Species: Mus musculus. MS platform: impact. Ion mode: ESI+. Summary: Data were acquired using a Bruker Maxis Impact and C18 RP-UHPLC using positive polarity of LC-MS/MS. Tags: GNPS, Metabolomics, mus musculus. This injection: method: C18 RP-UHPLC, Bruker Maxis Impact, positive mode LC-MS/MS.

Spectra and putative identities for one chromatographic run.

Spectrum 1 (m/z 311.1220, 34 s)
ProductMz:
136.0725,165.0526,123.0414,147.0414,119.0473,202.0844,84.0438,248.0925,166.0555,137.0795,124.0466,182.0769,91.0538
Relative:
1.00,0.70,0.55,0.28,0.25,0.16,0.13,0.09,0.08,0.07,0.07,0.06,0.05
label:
-,-,-,-,-,C12H12NO2+,C4H6NO+,C13H14NO4+ (loss of CH5NO2),-,-,-,-,C7H7+ benzyl/tropylium
-> Putatively Glutamyltyrosine (C14H18N2O6, [M+H]+): NC(CCC(=O)NC(Cc1ccc(O)cc1)C(=O)O)C(=O)O. (Organic acids and derivatives > Carboxylic acids and derivatives)

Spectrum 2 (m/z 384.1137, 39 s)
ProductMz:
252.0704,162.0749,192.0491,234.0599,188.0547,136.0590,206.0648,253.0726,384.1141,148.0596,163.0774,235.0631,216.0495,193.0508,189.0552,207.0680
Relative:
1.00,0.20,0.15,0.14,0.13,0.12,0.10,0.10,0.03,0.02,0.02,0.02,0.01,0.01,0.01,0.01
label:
-,C6H12NO4+,C6H10NO6+,-,C7H10NO5+,-,C7H12NO6+,-,C14H18N5O8+ precursor,C5H10NO4+,-,-,-,-,-,-
-> C14H17N5O8, seen as [M+H]+. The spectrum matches S-N6-succinyladenosine, OC1C(CO)OC(n2cnc3c(NC(CC(=O)O)C(=O)O)ncnc32)C1O (MSI level 2). (Purine nucleosides)

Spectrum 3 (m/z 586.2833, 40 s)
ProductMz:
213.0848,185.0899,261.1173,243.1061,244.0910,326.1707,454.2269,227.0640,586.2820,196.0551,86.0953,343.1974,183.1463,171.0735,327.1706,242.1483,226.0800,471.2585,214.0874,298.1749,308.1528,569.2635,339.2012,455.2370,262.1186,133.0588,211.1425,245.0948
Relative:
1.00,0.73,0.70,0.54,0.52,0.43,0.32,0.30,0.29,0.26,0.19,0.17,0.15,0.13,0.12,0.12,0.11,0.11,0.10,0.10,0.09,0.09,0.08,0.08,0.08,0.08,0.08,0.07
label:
-,C6H11N5O2+•,-,-,-,C15H24N3O5+,-,-,C24H40N7O10+ precursor,C4H10N3O6+,C5H12N+,-,-,C5H9N5O2+•,C19H23N2O3+,C11H20N3O3+,-,-,-,-,-,-,-,-,-,-,-,-
-> Likely formula C24H39N7O10 ([M+H]+, ion C24H40N7O10+). Likely class: Polypeptides.
Ranked candidates for C24H39N7O10 [M+H]+: 12% CC(C)CC(NC(=O)C1CCCN1C(=O)C(N)CC(=O)O)C(=O)NC(CCC(N)=O)C(=O)NC(CC(N)=O)C(=O)O (in silico); 88% not listed

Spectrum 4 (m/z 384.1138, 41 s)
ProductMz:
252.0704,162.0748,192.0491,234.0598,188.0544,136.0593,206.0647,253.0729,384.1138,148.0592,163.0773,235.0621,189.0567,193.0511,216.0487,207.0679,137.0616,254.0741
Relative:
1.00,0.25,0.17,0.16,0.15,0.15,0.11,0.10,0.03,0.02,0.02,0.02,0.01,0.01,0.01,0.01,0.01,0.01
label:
-,C6H12NO4+,C6H10NO6+,C8H12NO7+,C7H10NO5+,C4H10NO4+,C7H12NO6+,-,C14H18N5O8+ precursor,C5H10NO4+,-,-,-,-,C8H10NO6+,-,-,-
-> S-N6-succinyladenosine, C14H17N5O8, [M+H]+, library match (level 2). SMILES O=C(O)CC(Nc1ncnc2c1ncn2C1OC(CO)C(O)C1O)C(=O)O. Belongs to Nucleosides, nucleotides, and analogues > Purine nucleosides.

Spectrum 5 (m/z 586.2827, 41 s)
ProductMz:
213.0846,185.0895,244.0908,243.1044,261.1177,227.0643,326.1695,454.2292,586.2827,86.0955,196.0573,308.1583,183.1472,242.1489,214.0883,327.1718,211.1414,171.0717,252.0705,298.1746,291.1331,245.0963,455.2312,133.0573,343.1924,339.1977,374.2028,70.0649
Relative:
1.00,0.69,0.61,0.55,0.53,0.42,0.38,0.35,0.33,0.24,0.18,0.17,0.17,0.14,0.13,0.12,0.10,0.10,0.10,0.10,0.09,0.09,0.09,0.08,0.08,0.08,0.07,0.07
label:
-,C6H11N5O2+•,-,-,C9H17N4O5+,-,C15H24N3O5+,C20H32N5O7+,C24H40N7O10+ precursor,C5H12N+,-,-,-,C11H20N3O3+,-,-,C9H17N5O+•,-,-,-,-,-,-,-,-,C11H27N6O6+,-,C4H8N+
-> Likely formula C24H39N7O10 ([M+H]+, ion C24H40N7O10+). Likely class: Polypeptides.
Ranked candidates for C24H39N7O10 [M+H]+: 12% CC(C)CC(NC(=O)C1CCCN1C(=O)C(N)CC(=O)O)C(=O)NC(CCC(N)=O)C(=O)NC(CC(N)=O)C(=O)O (in silico); 88% not listed

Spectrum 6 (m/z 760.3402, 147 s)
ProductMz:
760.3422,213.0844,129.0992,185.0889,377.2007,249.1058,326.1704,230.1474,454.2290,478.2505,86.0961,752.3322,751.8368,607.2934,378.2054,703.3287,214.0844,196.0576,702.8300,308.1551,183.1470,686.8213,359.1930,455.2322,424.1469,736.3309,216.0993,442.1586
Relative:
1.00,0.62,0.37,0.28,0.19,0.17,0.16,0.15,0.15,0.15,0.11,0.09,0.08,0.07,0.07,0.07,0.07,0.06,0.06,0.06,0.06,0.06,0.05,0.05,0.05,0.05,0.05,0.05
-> No annotation.

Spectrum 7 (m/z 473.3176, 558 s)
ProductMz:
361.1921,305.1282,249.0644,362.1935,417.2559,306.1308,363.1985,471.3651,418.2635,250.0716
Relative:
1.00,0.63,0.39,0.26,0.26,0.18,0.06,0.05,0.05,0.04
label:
C21H30O3P+,C17H22O3P+,-,-,C25H38O3P+ (loss of C4H8),-,-,-,-,-
-> Likely formula C29H45O3P ([M+H]+, ion C29H46O3P+). Likely class: Benzene and substituted derivatives.
Ranked candidates for C29H45O3P [M+H]+: 25% CC(C)(C)c1ccc(OP(C)(=O)Oc2ccc(C(C)(C)C)cc2C(C)(C)C)c(C(C)(C)C)c1; 14% bis(2,4-ditert-butylphenyl) methyl phosphite, COP(Oc1ccc(C(C)(C)C)cc1C(C)(C)C)Oc1ccc(C(C)(C)C)cc1C(C)(C)C; 11% Cc1cc(C(C)(C)C)c(OP(O)Oc2ccc(C(C)(C)C)cc2C(C)(C)C)c(C(C)(C)C)c1; 50% not listed
